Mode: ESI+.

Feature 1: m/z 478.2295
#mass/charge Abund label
56.0497 4 C3H6N+
60.0446 6 C2H6NO+
70.0651 93 C4H8N+
72.0808 9 C4H10N+
74.0599 4
83.0602 3
84.0442 14 C4H6NO+
84.0807 22 C5H10N+
86.0963 16 C5H12N+
88.0392 3
101.0708 3
103.0544 3
110.0713 8 C5H8N3+
116.0706 4
120.0806 100 C8H10N+
129.1021 18 C6H13N2O+
130.0649 2
132.0810 2
136.0755 3
159.0916 4
165.1021 14 C9H13N2O+
186.0919 3
201.1239 3
203.1024 76 C8H15N2O4+
242.0805 4 C14H12NO3+
258.1598 4
259.1078 4 C14H15N2O3+
276.1340 19 C14H18N3O3+
279.1337 3
286.1550 3
350.1708 3
Result: Ion C22H32N5O7+, likely [M+H]+ of C22H31N5O7; structure open. Likely class: Polypeptides. (p = 0.95). RT = 84 s.
Candidates for C22H31N5O7 [M+H]+, with the chance of each: NC(=O)CCC(NC(=O)C(N)Cc1ccccc1)C(=O)N1CCCC1C(=O)NC(CO)C(=O)O (in silico) 0.21; not listed 0.79

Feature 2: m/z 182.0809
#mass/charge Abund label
91.0541 27 C7H7+ (loss of C2H5NO3)
95.0490 10 C6H7O+ (loss of C3H5NO2)
111.0439 4 C6H7O2+ (loss of C3H5NO)
119.0490 34 C8H7O+ (loss of CH5NO2)
123.0438 46 C7H7O2+ (loss of C2H5NO)
136.0755 100 C8H10NO+ (loss of CH2O2)
147.0438 17 C9H7O2+ (loss of H2O + NH3)
154.0859 3
165.0544 38 C9H9O3+ (loss of NH3)
182.0801 9 precursor
Result: The ion is C9H12NO3+. Likely class: Carboxylic acids and derivatives. (p = 1.00). RT = 85 s

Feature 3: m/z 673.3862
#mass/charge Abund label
56.0498 3
70.0652 18 C4H8N+
72.0807 50 C4H10N+
84.0443 100 C4H6NO+
84.0807 38 C5H10N+
86.0963 33 C5H12N+
101.0711 3
102.0550 26 C4H8NO2+
129.0657 64 C5H9N2O2+
129.1021 54 C6H13N2O+
130.0863 16 C6H12NO2+
140.0817 2
141.0656 2
147.0765 3
147.1125 18 C6H15N2O2+
178.0500 2
186.0876 3
195.0770 7 C9H11N2O3+
212.1034 10 C9H14N3O3+
214.0824 9
222.0868 11 C10H12N3O3+
223.0709 11 C10H11N2O4+
240.0974 42 C10H14N3O4+
241.0814 3
258.1087 6
260.1957 10 C12H26N3O3+
268.1287 2
280.0932 6
297.1192 21 C12H17N4O5+
315.1295 6 C12H19N4O6+
351.1684 2
368.1937 3
396.1888 2
414.1988 4
655.3740 4
673.3861 38 precursor
Result: Ion C29H53N8O10+, likely [M+H]+ of C29H52N8O10; structure open. (p = 0.99). RT = 89 s

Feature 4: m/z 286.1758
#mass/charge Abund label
70.0651 100 C4H8N+
72.0807 7 C4H10N+
84.0443 3
84.0807 5 C5H10N+
86.0963 9 C5H12N+
110.0711 4 C5H8N3+
116.0705 7 C5H10NO2+
127.0864 31 C6H11N2O+
129.1022 2
143.1177 2
155.0813 19 C7H11N2O2+
229.1543 6 C11H21N2O3+ (loss of C2H3NO)
286.1758 10 precursor
Result: Ion C13H24N3O4+, likely [M+H]+ of C13H23N3O4; structure open. (p = 1.00). RT = 90 s.
Candidates for C13H23N3O4 [M+H]+, with the chance of each: Gly-Pro-Ile, CCC(C)C(NC(=O)C1CCCN1C(=O)CN)C(=O)O 0.16; Gly-Pro-Leu, CC(C)CC(NC(=O)C1CCCN1C(=O)CN)C(=O)O 0.10; not listed 0.74

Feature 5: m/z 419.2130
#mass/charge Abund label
56.0498 23 C3H6N+
57.0701 12 C4H9+
60.0445 11 C2H6NO+
70.0651 75 C4H8N+
71.0855 17 C5H11+
72.0807 56 C4H10N+
74.0600 100 C3H8NO+
84.0443 87 C4H6NO+
84.0807 13 C5H10N+
85.1010 11 C6H13+
86.0963 92 C5H12N+
87.0553 10 C3H7N2O+
102.0549 74 C4H8NO2+
113.0706 11 C5H9N2O+
116.0703 8 C5H10NO2+
120.0806 16 C8H10N+
130.0499 9 C5H8NO3+
131.0814 44 C5H11N2O2+
132.1018 29 C6H14NO2+
141.0656 19 C6H9N2O2+
145.0969 7 C6H13N2O2+
149.0233 20 C8H5O3+
159.0762 83 C6H11N2O3+
173.1283 20 C8H17N2O2+
187.0711 17 C7H11N2O4+
187.1077 14 C8H15N2O3+
197.1284 19 C10H17N2O2+
201.0872 14 C8H13N2O4+
201.1232 12 C9H17N2O3+
243.1337 52 C11H19N2O4+
247.1290 14 C10H19N2O5+
260.1235 8 C10H18N3O5+
261.1446 11 C11H21N2O5+
270.1074 9 C11H16N3O5+
288.1187 73 C11H18N3O6+
401.1987 7
Result: Ion C17H31N4O8+, likely [M+H]+ of C17H30N4O8; structure open. (p = 0.98). RT = 93 s

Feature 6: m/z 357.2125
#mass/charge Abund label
55.0545 3
56.0497 3
69.0699 5 C5H9+
70.0651 100 C4H8N+
72.0807 21 C4H10N+
83.0603 12 C4H7N2+
84.0443 18 C4H6NO+
84.0807 23 C5H10N+
86.0963 82 C5H12N+
87.0553 3
101.0709 3
102.0552 3
110.0712 9 C5H8N3+
115.0865 3
116.0704 18 C5H10NO2+
120.0809 3
127.0862 4 C6H11N2O+
129.1021 19 C6H13N2O+
131.1178 8 C6H15N2O+
132.1019 9 C6H14NO2+
141.1019 3
143.1172 4
155.0813 7 C7H11N2O2+
169.0971 3
173.0916 3
180.1128 5 C9H14N3O+
181.0966 8 C9H13N2O2+
187.1075 8 C8H15N2O3+
208.1109 3
209.0919 7 C10H13N2O3+
225.1224 4
226.1181 4 C10H16N3O3+
242.1497 24 C11H20N3O3+
268.1645 3
339.2024 13 C16H27N4O4+ (loss of H2O)
357.2131 9 precursor
Result: Ion C16H29N4O5+, likely [M+H]+ of C16H28N4O5; structure open. (p = 0.95). RT = 96 s.
Candidates for C16H28N4O5 [M+H]+, with the chance of each: Ile-Gln-Pro, CCC(C)C(N)C(=O)NC(CCC(N)=O)C(=O)N1CCCC1C(=O)O 0.29; Leu-Gln-Pro, CC(C)CC(N)C(=O)NC(CCC(N)=O)C(=O)N1CCCC1C(=O)O 0.06; not listed 0.65

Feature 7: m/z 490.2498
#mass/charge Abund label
56.0496 24 C3H6N+
60.0445 9 C2H6NO+
70.0651 100 C4H8N+
72.0807 40 C4H10N+
74.0600 41 C3H8NO+
83.0602 10 C4H7N2+
84.0443 58 C4H6NO+
84.0807 41 C5H10N+
86.0963 97 C5H12N+
87.0551 10 C3H7N2O+
88.0391 9 C3H6NO2+
101.0707 10 C4H9N2O+
102.0548 23 C4H8NO2+
104.0524 8
110.0712 11 C5H8N3+
116.0706 12 C5H10NO2+
119.0815 10 C4H11N2O2+
120.0809 4 C8H10N+
127.0868 4 C6H11N2O+
129.1021 23 C6H13N2O+
130.0497 4 C5H8NO3+
132.1017 10 C6H14NO2+
143.1177 11 C7H15N2O+
145.0971 12 C6H13N2O2+
171.1125 5 C8H15N2O2+
173.0919 17 C7H13N2O3+
173.1287 9 C8H17N2O2+
187.0714 4
230.1133 12 C9H16N3O4+
243.1331 4 C11H19N2O4+
290.1358 4
300.1553 4 C13H22N3O5+
302.1357 5
318.1654 4
359.1567 8
472.2396 8 C20H34N5O8+ (loss of H2O)
Result: Ion C20H36N5O9+, likely [M+H]+ of C20H35N5O9; structure open. (p = 0.93). RT = 96 s

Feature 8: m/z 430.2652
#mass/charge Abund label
55.0544 3
56.0497 3
60.0445 3
69.0699 6 C5H9+
70.0651 73 C4H8N+
71.0685 4
72.0807 42 C4H10N+
84.0443 26 C4H6NO+
84.0807 21 C5H10N+
86.0963 100 C5H12N+
87.0553 3
101.0711 6 C4H9N2O+
102.0547 3
110.0713 6 C5H8N3+
116.0704 3
125.0709 5 C6H9N2O+
127.0865 3
129.1021 12 C6H13N2O+
130.0498 33 C5H8NO3+
130.0863 3
143.1178 17 C7H15N2O+
147.0762 47 C5H11N2O3+
147.1124 3
157.1337 3
159.0915 4 C10H11N2+
171.1124 13 C8H15N2O2+
200.1036 3
201.0872 2
203.1028 3
215.1391 3
229.1539 4 C11H21N2O3+
239.1753 3
260.1601 28 C11H22N3O4+
284.1393 6 C16H18N3O2+
284.1951 5
345.1674 2
Result: Ion C19H36N5O6+, likely [M+H]+ of C19H35N5O6; structure open. (p = 0.97). RT = 97 s

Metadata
Source: Mus musculus
Instrument: Q Exactive
Preparation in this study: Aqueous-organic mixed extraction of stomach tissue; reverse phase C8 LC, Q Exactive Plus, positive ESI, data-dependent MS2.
Sample: material: stomach tissue; method: C8 reverse phase, positive ESI, Q Exactive Plus, ddMS2; time: 12 days; stomach position: left; health: uninfected
Dataset: Mice GIMap Stomach Positive
